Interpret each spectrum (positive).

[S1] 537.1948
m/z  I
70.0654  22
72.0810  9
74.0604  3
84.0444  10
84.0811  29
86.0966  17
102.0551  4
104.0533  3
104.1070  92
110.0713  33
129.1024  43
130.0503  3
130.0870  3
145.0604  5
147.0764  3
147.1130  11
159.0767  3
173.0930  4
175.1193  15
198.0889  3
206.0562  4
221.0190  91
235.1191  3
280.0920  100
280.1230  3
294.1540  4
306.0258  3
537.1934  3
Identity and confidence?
Ion formula C16H40N2NaO12P2+; adduct and structure open. Class: Glycerophospholipids. It comes off at 15 s.
Peaks:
70.0654: C4H8N+
72.0810: C4H10N+
84.0444: C4H6NO+
84.0811: C5H10N+
86.0966: C5H12N+
102.0551: C4H8NO2+
104.1070: C5H14NO+
145.0604: C5H9N2O3+
147.1130: C6H15N2O2+
280.0920: C8H20NNaO6P+
537.1934: C16H40N2NaO12P2+ precursor

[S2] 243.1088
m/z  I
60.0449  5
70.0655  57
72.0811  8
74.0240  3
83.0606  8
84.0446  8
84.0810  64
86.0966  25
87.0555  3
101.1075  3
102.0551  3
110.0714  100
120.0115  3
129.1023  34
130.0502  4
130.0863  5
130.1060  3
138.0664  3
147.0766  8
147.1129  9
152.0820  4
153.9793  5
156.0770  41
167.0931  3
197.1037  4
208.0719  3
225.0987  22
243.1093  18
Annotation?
Ion formula C9H15N4O4+; adduct and structure open. Class: Carboxylic acids and derivatives. It comes off at 18 s.
Peaks:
60.0449: C2H6NO+
70.0655: C4H8N+
72.0811: C4H10N+
83.0606: C4H7N2+
84.0446: C4H6NO+
84.0810: C5H10N+
86.0966: C5H12N+
110.0714: C5H8N3+
130.0502: C5H8NO3+
130.0863: C6H12NO2+
147.0766: C5H11N2O3+
147.1129: C6H15N2O2+
156.0770: C6H10N3O2+
197.1037: C8H13N4O2+
225.0987: C9H13N4O3+
243.1093: C9H15N4O4+ precursor

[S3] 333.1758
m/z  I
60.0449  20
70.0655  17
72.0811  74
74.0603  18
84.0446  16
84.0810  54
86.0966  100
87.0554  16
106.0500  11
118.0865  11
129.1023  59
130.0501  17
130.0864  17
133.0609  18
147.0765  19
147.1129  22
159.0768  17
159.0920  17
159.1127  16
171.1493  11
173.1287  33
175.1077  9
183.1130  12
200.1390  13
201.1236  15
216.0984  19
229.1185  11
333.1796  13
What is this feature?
C13H25N4O6+; most likely C13H24N4O6 as [M+H]+. No structure assigned. Class: Polypeptides. It comes off at 20 s.
Peaks:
60.0449: C2H6NO+
70.0655: C4H8N+
72.0811: C4H10N+
74.0603: C3H8NO+
84.0446: C4H6NO+
84.0810: C5H10N+
86.0966: C5H12N+
87.0554: C3H7N2O+
106.0500: C3H8NO3+
118.0865: C5H12NO2+
130.0501: C5H8NO3+
130.0864: C6H12NO2+
133.0609: C4H9N2O3+
147.0765: C5H11N2O3+
147.1129: C6H15N2O2+
159.0768: C6H11N2O3+
159.0920: C10H11N2+
159.1127: C7H15N2O2+
171.1493: C9H19N2O+
173.1287: C8H17N2O2+
175.1077: C7H15N2O3+
183.1130: C9H15N2O2+
200.1390: C9H18N3O2+
201.1236: C9H17N2O3+
216.0984: C8H14N3O4+
229.1185: C10H17N2O4+
333.1796: C13H25N4O6+ precursor

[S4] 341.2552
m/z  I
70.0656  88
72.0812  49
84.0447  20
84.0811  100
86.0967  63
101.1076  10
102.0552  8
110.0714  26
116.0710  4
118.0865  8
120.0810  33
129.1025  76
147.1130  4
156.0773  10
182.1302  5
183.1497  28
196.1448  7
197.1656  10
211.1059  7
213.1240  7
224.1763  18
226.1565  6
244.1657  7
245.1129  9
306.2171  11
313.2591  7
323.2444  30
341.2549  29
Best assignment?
Ion formula probably C17H33N4O3+. It comes off at 120 s.
Peaks:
70.0656: C4H8N+
72.0812: C4H10N+
84.0447: C4H6NO+
84.0811: C5H10N+
86.0967: C5H12N+
101.1076: C5H13N2+
102.0552: C4H8NO2+
110.0714: C5H8N3+
118.0865: C5H12NO2+
120.0810: C8H10N+
156.0773: C6H10N3O2+
183.1497: C10H19N2O+
196.1448: C10H18N3O+
197.1656: C11H21N2O+
213.1240: C10H17N2O3+
224.1763: C12H22N3O+
244.1657: C11H22N3O3+
306.2171: C17H28N3O2+
313.2591: C16H33N4O2+
323.2444: C17H31N4O2+
341.2549: C17H33N4O3+ precursor

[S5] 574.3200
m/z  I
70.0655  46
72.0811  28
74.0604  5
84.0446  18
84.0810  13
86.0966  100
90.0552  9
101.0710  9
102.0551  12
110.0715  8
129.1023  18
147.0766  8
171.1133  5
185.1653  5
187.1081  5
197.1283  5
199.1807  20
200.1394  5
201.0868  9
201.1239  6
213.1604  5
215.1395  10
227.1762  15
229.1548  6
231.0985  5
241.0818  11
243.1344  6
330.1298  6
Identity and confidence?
Ion formula C24H44N7O9+; adduct and structure open. This ion alone may not settle the call. It comes off at 137 s.
Peaks:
70.0655: C4H8N+
72.0811: C4H10N+
74.0604: C3H8NO+
84.0446: C4H6NO+
84.0810: C5H10N+
86.0966: C5H12N+
90.0552: C3H8NO2+
101.0710: C4H9N2O+
102.0551: C4H8NO2+
110.0715: C5H8N3+
147.0766: C5H11N2O3+
171.1133: C8H15N2O2+
185.1653: C10H21N2O+
187.1081: C8H15N2O3+
197.1283: C10H17N2O2+
199.1807: C11H23N2O+
200.1394: C9H18N3O2+
201.0868: C8H13N2O4+
201.1239: C9H17N2O3+
213.1604: C11H21N2O2+
215.1395: C10H19N2O3+
227.1762: C12H23N2O2+
229.1548: C11H21N2O3+
241.0818: C10H13N2O5+
243.1344: C11H19N2O4+
330.1298: C13H20N3O7+

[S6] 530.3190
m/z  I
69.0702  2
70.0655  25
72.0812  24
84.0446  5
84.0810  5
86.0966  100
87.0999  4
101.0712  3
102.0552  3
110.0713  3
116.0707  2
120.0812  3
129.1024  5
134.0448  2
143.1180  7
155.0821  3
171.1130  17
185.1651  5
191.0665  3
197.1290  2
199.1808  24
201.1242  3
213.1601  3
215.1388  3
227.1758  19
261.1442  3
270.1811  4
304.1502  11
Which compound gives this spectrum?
C24H44N5O8+; most likely C24H43N5O8 as [M+H]+. No structure assigned. It comes off at 166 s.
Peaks:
70.0655: C4H8N+
72.0812: C4H10N+
84.0446: C4H6NO+
84.0810: C5H10N+
86.0966: C5H12N+
143.1180: C7H15N2O+
171.1130: C8H15N2O2+
185.1651: C10H21N2O+
199.1808: C11H23N2O+
227.1758: C12H23N2O2+
270.1811: C13H24N3O3+
304.1502: C12H22N3O6+

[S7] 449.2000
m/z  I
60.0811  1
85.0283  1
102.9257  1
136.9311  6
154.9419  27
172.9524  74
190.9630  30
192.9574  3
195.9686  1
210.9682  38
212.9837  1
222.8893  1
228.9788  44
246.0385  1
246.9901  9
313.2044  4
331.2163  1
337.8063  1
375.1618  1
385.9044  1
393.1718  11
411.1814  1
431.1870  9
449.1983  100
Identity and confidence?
Unassigned. It comes off at 368 s.

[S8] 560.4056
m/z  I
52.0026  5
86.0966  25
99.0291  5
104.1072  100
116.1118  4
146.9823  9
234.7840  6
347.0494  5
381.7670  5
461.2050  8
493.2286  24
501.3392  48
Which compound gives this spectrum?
C28H60NNaO6P+; most likely C28H60NO6P as [M+Na]+. No structure assigned. This ion alone may not settle the call. It comes off at 467 s.
Peaks:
86.0966: C5H12N+
104.1072: C5H14NO+
146.9823: C2H5NaO4P+

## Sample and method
Sample origin: Mus musculus
MS platform: Q Exactive
Extract: methanol-water (1:1)
Material: duodenum
Method: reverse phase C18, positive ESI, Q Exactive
Data set: ABX 3D Mouse Plates 1-16
Tags: 3DMouse
